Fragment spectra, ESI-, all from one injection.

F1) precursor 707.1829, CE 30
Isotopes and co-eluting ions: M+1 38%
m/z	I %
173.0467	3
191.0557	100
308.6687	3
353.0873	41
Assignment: Ion formula C32H35O18-; adduct and structure open. Retention 210 s.
Fragment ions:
  191.0557: C7H11O6-
  353.0873: C16H17O9-

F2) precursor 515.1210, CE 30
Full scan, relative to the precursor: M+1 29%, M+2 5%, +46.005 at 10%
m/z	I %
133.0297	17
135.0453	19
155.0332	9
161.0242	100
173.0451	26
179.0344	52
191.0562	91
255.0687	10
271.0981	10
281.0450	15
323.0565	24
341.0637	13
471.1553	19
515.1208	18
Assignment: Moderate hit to Isochlorogenic acid A, C1(O)(C(=O)O)CC(OC(=O)C=Cc2ccc(O)c(O)c2)C(O)C(OC(=O)C=Cc2ccc(O)c(O)c2)C1; C25H24O12 as [M-H]-. The formula is firmer than the structure. Alternative with the same formula: 3,4-di-O-caffeoylquinic acid (O=C(C=Cc1ccc(O)c(O)c1)OC1CC(O)(C(=O)O)CC(O)C1OC(=O)C=Cc1ccc(O)c(O)c1). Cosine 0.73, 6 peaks. Retention 222 s.
Fragment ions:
  135.0453: C8H7O2-
  161.0242: C9H5O3-
  173.0451: C7H9O5-
  179.0344: C9H7O4-
  191.0562: C7H11O6-
  515.1208: C25H23O12- precursor

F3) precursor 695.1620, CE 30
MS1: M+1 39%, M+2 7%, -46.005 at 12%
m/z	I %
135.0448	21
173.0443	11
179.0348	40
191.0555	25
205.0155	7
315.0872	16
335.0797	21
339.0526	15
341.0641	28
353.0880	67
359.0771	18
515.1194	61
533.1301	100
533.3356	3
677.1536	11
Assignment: Ion formula C34H31O16-; adduct and structure open. Retention 235 s.
Fragment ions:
  135.0448: C8H7O2-
  179.0348: C9H7O4-
  191.0555: C7H11O6-
  315.0872: C17H15O6-
  353.0880: C16H17O9-
  359.0771: C18H15O8-
  515.1194: C25H23O12-
  533.1301: C25H25O13-
  677.1536: C34H29O15- loss of H2O

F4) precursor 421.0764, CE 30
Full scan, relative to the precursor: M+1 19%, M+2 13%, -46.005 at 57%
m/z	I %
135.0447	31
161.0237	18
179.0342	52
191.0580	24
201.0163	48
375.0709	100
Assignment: Ion formula C17H18NaO11-; adduct and structure open. This ion alone may not settle the call. Retention 206 s.
Fragment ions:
  135.0447: C8H7O2-
  161.0237: C9H5O3-
  179.0342: C9H7O4-
  201.0163: C9H6NaO4-
  375.0709: C16H16NaO9- loss of CH2O2

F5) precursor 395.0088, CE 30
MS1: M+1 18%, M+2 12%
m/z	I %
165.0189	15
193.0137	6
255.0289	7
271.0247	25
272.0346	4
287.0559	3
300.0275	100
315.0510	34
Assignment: Ion C16H11O10S-, likely [M-H]- of C16H12O10S; structure open. Likely class: Flavonoids. Retention 236 s.
Structure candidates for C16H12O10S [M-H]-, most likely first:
  Persicarin, COc1cc(-c2oc3cc(O)cc(O)c3c(=O)c2OS(=O)(=O)O)ccc1O 0.07
  COc1c(-c2ccc(O)c(OS(=O)(=O)O)c2)oc2cc(O)cc(O)c2c1=O (in silico) 0.07
  Tamarixetin 3-O-sulfate, COc1ccc(-c2oc3cc(O)cc(O)c3c(=O)c2OS(=O)(=O)O)cc1O 0.05
  not listed 0.81
Fragment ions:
  165.0189: C8H5O4-
  193.0137: C9H5O5-
  300.0275: C15H8O7-•
  315.0510: C16H11O7- loss of SO3

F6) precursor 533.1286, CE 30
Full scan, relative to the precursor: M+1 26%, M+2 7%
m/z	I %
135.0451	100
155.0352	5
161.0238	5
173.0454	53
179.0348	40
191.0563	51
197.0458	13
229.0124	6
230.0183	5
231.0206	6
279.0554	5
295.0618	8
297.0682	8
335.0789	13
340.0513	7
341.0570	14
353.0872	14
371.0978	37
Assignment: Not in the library, but it fragments like 3,4-di-O-caffeoylquinic acid (O=C(C=Cc1ccc(O)c(O)c1)OC1CC(O)(C(=O)O)CC(O)C1OC(=O)C=Cc1ccc(O)c(O)c1) offset by +18.0106 = +H2O. 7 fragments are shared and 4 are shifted. Ion formula C25H25O13-. Treat the relationship as a lead only. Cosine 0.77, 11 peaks. Retention 218 s.
Fragment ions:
  135.0451: C8H7O2-
  155.0352: C7H7O4-
  161.0238: C9H5O3-
  173.0454: C7H9O5-
  179.0348: C9H7O4-
  191.0563: C7H11O6-
  197.0458: C9H9O5-
  353.0872: C16H17O9-
  371.0978: C16H19O10-

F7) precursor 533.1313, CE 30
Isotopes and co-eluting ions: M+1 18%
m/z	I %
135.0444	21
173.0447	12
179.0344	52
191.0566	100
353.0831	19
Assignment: Ion C25H25O13-, likely [M-H]- of C25H26O13; structure open. Retention 208 s.
Fragment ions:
  135.0444: C8H7O2-
  173.0447: C7H9O5-
  179.0344: C9H7O4-
  191.0566: C7H11O6-
  353.0831: C23H13O4-

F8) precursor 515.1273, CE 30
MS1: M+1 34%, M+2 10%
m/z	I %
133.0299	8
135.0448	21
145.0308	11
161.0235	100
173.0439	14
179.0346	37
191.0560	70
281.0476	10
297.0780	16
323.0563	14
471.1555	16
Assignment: C17H25F2N4O10S- fits the precursor and fragments; [M-H]- of C17H26F2N4O10S. Structure not assigned. Retention 219 s.
Fragment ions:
  135.0448: C8H7O2-
  191.0560: C7H11O6-
  471.1555: C16H25F2N4O10- loss of CS

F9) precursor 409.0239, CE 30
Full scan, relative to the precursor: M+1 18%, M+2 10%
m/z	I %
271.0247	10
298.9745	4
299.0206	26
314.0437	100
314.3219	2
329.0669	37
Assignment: Ion C17H13O10S-, likely [M-H]- of C17H14O10S; structure open. Retention 239 s.
Fragment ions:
  314.0437: C16H10O7-•
  329.0669: C17H13O7- loss of SO3

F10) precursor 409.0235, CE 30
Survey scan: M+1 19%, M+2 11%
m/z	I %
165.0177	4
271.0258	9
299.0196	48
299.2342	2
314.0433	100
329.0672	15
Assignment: Ion C17H13O10S-, likely [M-H]- of C17H14O10S; structure open. Retention 250 s.
Fragment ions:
  314.0433: C16H10O7-•
  329.0672: C17H13O7- loss of SO3

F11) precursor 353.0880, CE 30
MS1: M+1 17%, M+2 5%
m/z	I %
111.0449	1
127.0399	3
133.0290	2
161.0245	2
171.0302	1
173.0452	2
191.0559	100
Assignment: Neutral formula C16H18O9 ([M-H]-); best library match Chlorogenic Acid, SMILES O=C(C=Cc1ccc(O)c(O)c1)OC1CC(O)(C(=O)O)CC(O)C1O. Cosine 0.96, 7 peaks. Retention 216 s.
Fragment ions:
  111.0449: C6H7O2-
  127.0399: C6H7O3-
  133.0290: C8H5O2-
  161.0245: C9H5O3-
  171.0302: C7H7O5-
  173.0452: C7H9O5-
  191.0559: C7H11O6- quinate

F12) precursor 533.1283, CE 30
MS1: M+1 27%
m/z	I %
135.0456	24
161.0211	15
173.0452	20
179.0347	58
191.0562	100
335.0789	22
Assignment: Ion C25H25O13-, likely [M-H]- of C25H26O13; structure open. Retention 208 s.
Fragment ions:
  135.0456: C8H7O2-
  173.0452: C7H9O5-
  179.0347: C9H7O4-
  191.0562: C7H11O6-

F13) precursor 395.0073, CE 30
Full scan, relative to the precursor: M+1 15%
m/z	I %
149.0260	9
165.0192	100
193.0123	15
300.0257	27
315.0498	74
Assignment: Ion C16H11O10S-, likely [M-H]- of C16H12O10S; structure open. Retention 267 s.
Structure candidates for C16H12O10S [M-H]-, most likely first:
  Rhamnetin 3-O-sulfate, COc1cc(O)c2c(=O)c(OS(=O)(=O)O)c(-c3ccc(O)c(O)c3)oc2c1 0.07
  COc1cc(O)c2c(=O)c(O)c(-c3ccc(O)c(OS(=O)(=O)O)c3)oc2c1 (in silico) 0.07
  not listed 0.86
Fragment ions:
  165.0192: C8H5O4-
  315.0498: C16H11O7- loss of SO3

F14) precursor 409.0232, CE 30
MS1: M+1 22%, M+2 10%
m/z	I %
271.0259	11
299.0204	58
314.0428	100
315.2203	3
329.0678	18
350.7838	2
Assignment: Ion C17H13O10S-, likely [M-H]- of C17H14O10S; structure open. Retention 270 s.
Fragment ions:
  314.0428: C16H10O7-•
  329.0678: C17H13O7- loss of SO3

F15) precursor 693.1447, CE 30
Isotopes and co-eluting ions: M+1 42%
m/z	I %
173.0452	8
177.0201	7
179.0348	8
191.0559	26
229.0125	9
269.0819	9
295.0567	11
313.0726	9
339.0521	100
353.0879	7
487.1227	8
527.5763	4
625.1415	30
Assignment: Ion C34H29O16-, likely [M-H]- of C34H30O16; structure open. Retention 221 s.
Fragment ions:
  173.0452: C7H9O5-
  177.0201: C9H5O4-
  179.0348: C9H7O4-
  191.0559: C7H11O6-
  269.0819: C16H13O4-
  313.0726: C17H13O6-
  339.0521: C18H11O7-
  353.0879: C16H17O9-
  487.1227: C24H23O11-

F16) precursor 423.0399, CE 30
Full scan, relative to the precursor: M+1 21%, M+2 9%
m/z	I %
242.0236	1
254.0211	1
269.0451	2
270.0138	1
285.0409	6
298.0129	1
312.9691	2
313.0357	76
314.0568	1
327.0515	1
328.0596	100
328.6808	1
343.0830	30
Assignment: Ion C18H15O10S-, likely [M-H]- of C18H16O10S; structure open. Likely class: Flavonoids. Retention 261 s.
Structure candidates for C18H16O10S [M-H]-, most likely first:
  Mikanin 3-O-sulfate, COc1ccc(-c2oc3cc(OC)c(OC)c(O)c3c(=O)c2OS(=O)(=O)O)cc1 0.06
  Quercetin 7,3',4'-trimethyl ether 3-sulfate, COc1cc(O)c2c(=O)c(OS(=O)(=O)O)c(-c3ccc(OC)c(OC)c3)oc2c1 0.04
  COc1ccc(-c2oc3cc(OS(=O)(=O)O)c(OC)c(O)c3c(=O)c2OC)cc1 (in silico) 0.04
  not listed 0.86
Fragment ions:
  285.0409: C15H9O6-
  313.0357: C16H9O7-
  328.0596: C17H12O7-•
  343.0830: C18H15O7- loss of SO3

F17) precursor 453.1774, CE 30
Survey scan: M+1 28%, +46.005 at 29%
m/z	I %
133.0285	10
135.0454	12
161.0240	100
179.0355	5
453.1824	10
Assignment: Ion C22H29O10-, likely [M-H]- of C22H30O10; structure open. Retention 249 s.
Fragment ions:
  133.0285: C8H5O2-
  135.0454: C8H7O2-
  161.0240: C9H5O3-
  179.0355: C9H7O4-

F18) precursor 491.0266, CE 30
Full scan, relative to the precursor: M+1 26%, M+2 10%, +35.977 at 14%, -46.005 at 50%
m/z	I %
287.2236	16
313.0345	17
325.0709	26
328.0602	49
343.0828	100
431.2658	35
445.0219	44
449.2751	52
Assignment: Ion formula C19H16NaO12S-; adduct and structure open. This ion alone may not settle the call. Retention 272 s.
Fragment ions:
  313.0345: C16H9O7-
  325.0709: C18H13O6-
  343.0828: C18H15O7-
  445.0219: C18H14NaO10S- loss of CH2O2

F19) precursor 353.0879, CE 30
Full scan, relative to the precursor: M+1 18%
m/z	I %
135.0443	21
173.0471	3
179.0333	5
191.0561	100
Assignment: Ion formula C16H17O9-; adduct and structure open. Likely class: Cinnamic acids and derivatives. Possibly formed in the source. Retention 226 s.
Fragment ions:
  135.0443: C8H7O2-
  191.0561: C7H11O6-

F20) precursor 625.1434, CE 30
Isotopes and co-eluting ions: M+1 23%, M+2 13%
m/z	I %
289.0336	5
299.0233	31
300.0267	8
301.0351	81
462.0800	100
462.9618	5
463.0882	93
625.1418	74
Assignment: Ion C27H29O17-, likely [M-H]- of C27H30O17; structure open. Likely class: Flavonoids. Retention 213 s.
Structure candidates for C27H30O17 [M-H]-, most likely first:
  q-Gal-glu, O=c1c(OC2OC(CO)C(O)C(O)C2O)c(-c2ccc(O)c(O)c2)oc2cc(OC3OC(CO)C(O)C(O)C3O)cc(O)c12 0.46
  Linocinamarin, O=c1c(OC2OC(CO)C(O)C(O)C2O)c(-c2ccc(O)cc2)oc2c(OC3OC(CO)C(O)C(O)C3O)c(O)cc(O)c12 0.04
  not listed 0.50
Fragment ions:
  301.0351: C15H9O7-
  462.0800: C21H18O12-•
  463.0882: C21H19O12-
  625.1418: C27H29O17- precursor

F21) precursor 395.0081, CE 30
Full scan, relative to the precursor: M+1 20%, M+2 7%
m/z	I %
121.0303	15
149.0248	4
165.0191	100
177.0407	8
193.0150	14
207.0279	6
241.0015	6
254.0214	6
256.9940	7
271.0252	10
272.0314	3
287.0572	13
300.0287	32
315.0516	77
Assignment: Ion C16H11O10S-, likely [M-H]- of C16H12O10S; structure open. Retention 256 s.
Structure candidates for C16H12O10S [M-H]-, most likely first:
  Rhamnetin 3-O-sulfate, COc1cc(O)c2c(=O)c(OS(=O)(=O)O)c(-c3ccc(O)c(O)c3)oc2c1 0.07
  COc1cc(O)c2c(=O)c(O)c(-c3ccc(O)c(OS(=O)(=O)O)c3)oc2c1 (in silico) 0.07
  not listed 0.86
Fragment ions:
  121.0303: C7H5O2-
  149.0248: C8H5O3-
  165.0191: C8H5O4-
  193.0150: C9H5O5-
  256.9940: C9H5O9-
  287.0572: C15H11O6-
  300.0287: C15H8O7-•
  315.0516: C16H11O7- loss of SO3

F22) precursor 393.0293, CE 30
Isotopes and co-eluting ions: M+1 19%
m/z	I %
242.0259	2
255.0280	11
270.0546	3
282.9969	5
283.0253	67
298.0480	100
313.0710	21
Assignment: Ion C17H13O9S-, likely [M-H]- of C17H14O9S; structure open. Retention 268 s.
Fragment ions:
  298.0480: C16H10O6-•
  313.0710: C17H13O6- loss of SO3

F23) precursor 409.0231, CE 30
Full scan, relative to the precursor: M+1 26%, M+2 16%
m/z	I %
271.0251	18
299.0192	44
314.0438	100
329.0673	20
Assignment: Ion C17H13O10S-, likely [M-H]- of C17H14O10S; structure open. Retention 281 s.
Fragment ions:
  314.0438: C16H10O7-•
  329.0673: C17H13O7- loss of SO3

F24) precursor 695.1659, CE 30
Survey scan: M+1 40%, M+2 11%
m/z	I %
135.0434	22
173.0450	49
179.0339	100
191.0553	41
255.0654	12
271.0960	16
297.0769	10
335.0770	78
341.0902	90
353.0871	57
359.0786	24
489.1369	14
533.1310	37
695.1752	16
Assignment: Ion C34H31O16-, likely [M-H]- of C34H32O16; structure open. Likely class: Organooxygen compounds. Retention 216 s.
Structure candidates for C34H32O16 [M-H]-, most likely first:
  O=C(C=Cc1ccc(O)c(O)c1)OC1CC(O)(C(=O)O)CC(O)C1OC(=O)C1C(c2ccc(O)c(O)c2)C(C(=O)O)C1c1ccc(O)c(O)c1 (in silico) 0.07
  O=C(C=Cc1ccc(O)c(O)c1)OC1C(O)CC(O)(C(=O)O)CC1OC(=O)C1C(c2ccc(O)c(O)c2)C(C(=O)O)C1c1ccc(O)c(O)c1 (in silico) 0.05
  not listed 0.88
Fragment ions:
  173.0450: C7H9O5-
  179.0339: C9H7O4-
  191.0553: C7H11O6-
  255.0654: C15H11O4-
  297.0769: C17H13O5-
  335.0770: C16H15O8-
  353.0871: C16H17O9-
  359.0786: C18H15O8-
  533.1310: C25H25O13-

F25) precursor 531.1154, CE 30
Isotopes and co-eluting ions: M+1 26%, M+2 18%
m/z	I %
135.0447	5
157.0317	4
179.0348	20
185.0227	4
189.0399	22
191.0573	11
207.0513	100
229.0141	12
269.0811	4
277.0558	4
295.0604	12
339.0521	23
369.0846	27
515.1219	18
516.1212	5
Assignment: Ion C25H23O13-, likely [M-H]- of C25H24O13; structure open. Retention 231 s.
Structure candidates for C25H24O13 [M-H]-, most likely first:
  O=C(C=Cc1ccc(O)c(O)c1)OOC1CC(O)(C(=O)O)CC(O)C1OC(=O)C=Cc1ccc(O)c(O)c1 0.13
  not listed 0.87
Fragment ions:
  135.0447: C8H7O2-
  179.0348: C9H7O4-
  189.0399: C7H9O6-
  207.0513: C7H11O7-
  269.0811: C16H13O4-
  295.0604: C17H11O5-
  339.0521: C18H11O7-

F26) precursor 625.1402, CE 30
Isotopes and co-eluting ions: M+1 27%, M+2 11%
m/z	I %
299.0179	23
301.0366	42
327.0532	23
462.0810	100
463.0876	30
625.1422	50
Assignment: Ion C27H29O17-, likely [M-H]- of C27H30O17; structure open. Likely class: Flavonoids. Retention 208 s.
Structure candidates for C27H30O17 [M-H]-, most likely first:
  q-Gal-glu, O=c1c(OC2OC(CO)C(O)C(O)C2O)c(-c2ccc(O)c(O)c2)oc2cc(OC3OC(CO)C(O)C(O)C3O)cc(O)c12 0.46
  Linocinamarin, O=c1c(OC2OC(CO)C(O)C(O)C2O)c(-c2ccc(O)cc2)oc2c(OC3OC(CO)C(O)C(O)C3O)c(O)cc(O)c12 0.04
  not listed 0.50
Fragment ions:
  301.0366: C15H9O7-
  462.0810: C21H18O12-•
  463.0876: C21H19O12-
  625.1422: C27H29O17- precursor

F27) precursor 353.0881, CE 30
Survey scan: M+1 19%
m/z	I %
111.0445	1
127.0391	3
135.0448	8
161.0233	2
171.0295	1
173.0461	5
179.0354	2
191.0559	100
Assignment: Chlorogenic Acid, C16H18O9, [M-H]-, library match (level 2). SMILES O=C(C=Cc1ccc(O)c(O)c1)OC1CC(O)(C(=O)O)CC(O)C1O Ambiguous: 1-Caffeoylquinic acid (O=C(C=Cc1ccc(O)c(O)c1)OC1(C(=O)O)CC(O)C(O)C(O)C1) fits too. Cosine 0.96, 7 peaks. Retention 205 s.
Fragment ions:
  111.0445: C6H7O2-
  127.0391: C6H7O3-
  135.0448: C8H7O2-
  171.0295: C7H7O5-
  173.0461: C7H9O5-
  191.0559: C7H11O6-

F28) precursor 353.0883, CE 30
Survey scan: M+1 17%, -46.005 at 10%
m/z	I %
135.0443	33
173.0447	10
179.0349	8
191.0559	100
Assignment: Ion formula C16H17O9-; adduct and structure open. Possibly formed in the source. Retention 239 s.
Fragment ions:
  135.0443: C8H7O2-
  173.0447: C7H9O5-
  179.0349: C9H7O4-
  191.0559: C7H11O6-

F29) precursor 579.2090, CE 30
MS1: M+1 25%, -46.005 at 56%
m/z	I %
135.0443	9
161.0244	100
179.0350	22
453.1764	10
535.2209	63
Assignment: Ion formula C28H35O13-; adduct and structure open. Retention 250 s.
Fragment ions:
  135.0443: C8H7O2-
  161.0244: C9H5O3-
  179.0350: C9H7O4-
  453.1764: C22H29O10-

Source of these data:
Sample origin: Ipomoea batatas
MS platform: Shimadzu LCMS-9030
Extract: 80% methanol
Strain: Atacama
Material: leaves
Method: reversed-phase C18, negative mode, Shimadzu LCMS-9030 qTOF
Sample: number: 3; chromatography: Reversed phase; Shim pack Velox C18 (100 x 2.1 mm, 2.7 um)
Title: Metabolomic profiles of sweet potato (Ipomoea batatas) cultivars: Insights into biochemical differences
